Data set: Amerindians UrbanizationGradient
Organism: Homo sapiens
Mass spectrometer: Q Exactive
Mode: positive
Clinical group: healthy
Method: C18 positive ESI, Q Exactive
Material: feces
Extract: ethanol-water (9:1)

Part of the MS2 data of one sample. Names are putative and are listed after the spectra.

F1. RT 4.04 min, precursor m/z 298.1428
strong (>30%): 166.0864 [C9H12NO2+ loss of C9H8O] 120.0808 [C8H10N+ loss of C10H10O3]
medium (5-30%): 133.0648 [C9H9O+ loss of C9H11NO2] 105.0700 [C8H9+ loss of C10H11NO3]
weak (<5%): 252.1383 167.0900 149.0598 121.0842 95.0856 81.0701
F2. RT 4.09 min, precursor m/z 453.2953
strong (>30%): 453.2965 [precursor] 157.0611 [C6H9N2O3+] 111.0554 [C5H7N2O+]
medium (5-30%): 227.1279 [C12H19O4+] 155.1433 [C10H19O+] 125.0964 [C8H13O+] 95.0856 [C7H11+] 84.0810 [C5H10N+] 83.0858 [C6H11+] 57.0705 [C4H9+]
F3. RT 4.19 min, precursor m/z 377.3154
strong (>30%): 377.3163 [precursor] 360.2900 [C23H38NO2+ loss of NH3] 294.2422 [C18H32NO2+ loss of C5H9N]
medium (5-30%): 361.2935 308.2582 [C19H34NO2+ loss of C4H7N] 292.2264 [C18H30NO2+ loss of C5H11N] 276.2316 [C18H30NO+ loss of C5H11NO] 125.0978 86.0980 84.0824
F4. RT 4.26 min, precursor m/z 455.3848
strong (>30%): 455.3850 [precursor] 313.2480 [C17H33N2O3+ loss of C9H18O] 283.2740 [C17H35N2O+ loss of C9H16O3] 269.2585 [C16H33N2O+ loss of C10H18O3]
medium (5-30%): 314.2513 240.1959 [C14H26NO2+] 210.2214 [C14H28N+] 142.1227 [C8H16NO+] 86.0965 [C5H12N+] 84.0810 [C5H10N+]
F5. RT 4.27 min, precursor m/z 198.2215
strong (>30%): 198.2217 [precursor]
medium (5-30%): 97.1013 [C7H13+ loss of C6H15N] 95.0856 [C7H11+ loss of C6H17N] 83.0857 [C6H11+ loss of C7H17N] 74.0967 [C4H12N+ loss of C9H16] 69.0703 [C5H9+ loss of C8H19N] 57.0704 [C4H9+ loss of C9H19N] 55.0548 [C4H7+ loss of C9H21N]
weak (<5%): 125.0025 71.0859 [C5H11+ loss of C8H17N]
F6. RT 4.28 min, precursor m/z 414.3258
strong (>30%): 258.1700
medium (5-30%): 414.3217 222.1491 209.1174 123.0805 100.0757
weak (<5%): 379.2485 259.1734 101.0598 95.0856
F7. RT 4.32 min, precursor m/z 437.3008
strong (>30%): 437.3011 [precursor] 141.0659 [C6H9N2O2+] 123.0553 [C6H7N2O+]
medium (5-30%): 419.2892 [C24H39N2O4+ loss of H2O] 141.1275 [C9H17O+] 81.0701 [C6H9+] 71.0859 [C5H11+] 57.0704 [C4H9+]
weak (<5%): 95.0858 [C7H11+] 67.0547 [C5H7+]
F8. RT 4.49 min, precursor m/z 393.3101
strong (>30%): 393.3118 [precursor] 277.2272 [C17H29N2O+ loss of C6H12O2] 206.1904 [C14H24N+ loss of C9H17NO3]
medium (5-30%): 375.3009 [C23H39N2O2+ loss of H2O] 357.2899 [C23H37N2O+ loss of 2 H2O] 295.2378 [C17H31N2O2+ loss of C6H10O] 278.2098 223.2173 [C14H27N2+ loss of C9H14O3] 125.0962 [C8H13O+] 86.0966 [C5H12N+]

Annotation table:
F1 (298.1428): Ion C18H20NO3+, likely [M+H]+ of C18H19NO3; structure open. Class: Carboxylic acids and derivatives. Confidence 0.98.
F2 (453.2953): The ion is C24H41N2O6+. Confidence 0.92.
F3 (377.3154): The ion is C23H41N2O2+. Confidence 0.99.
F4 (455.3848): Ion formula probably C26H51N2O4+. Confidence 0.53.
F5 (198.2215): The ion is C13H28N+. Confidence 1.00.
F6 (414.3258): Not annotated.
F7 (437.3008): Ion C24H41N2O5+, likely [M+H]+ of C24H40N2O5; structure open. Confidence 0.74.
F8 (393.3101): The ion is C23H41N2O3+.
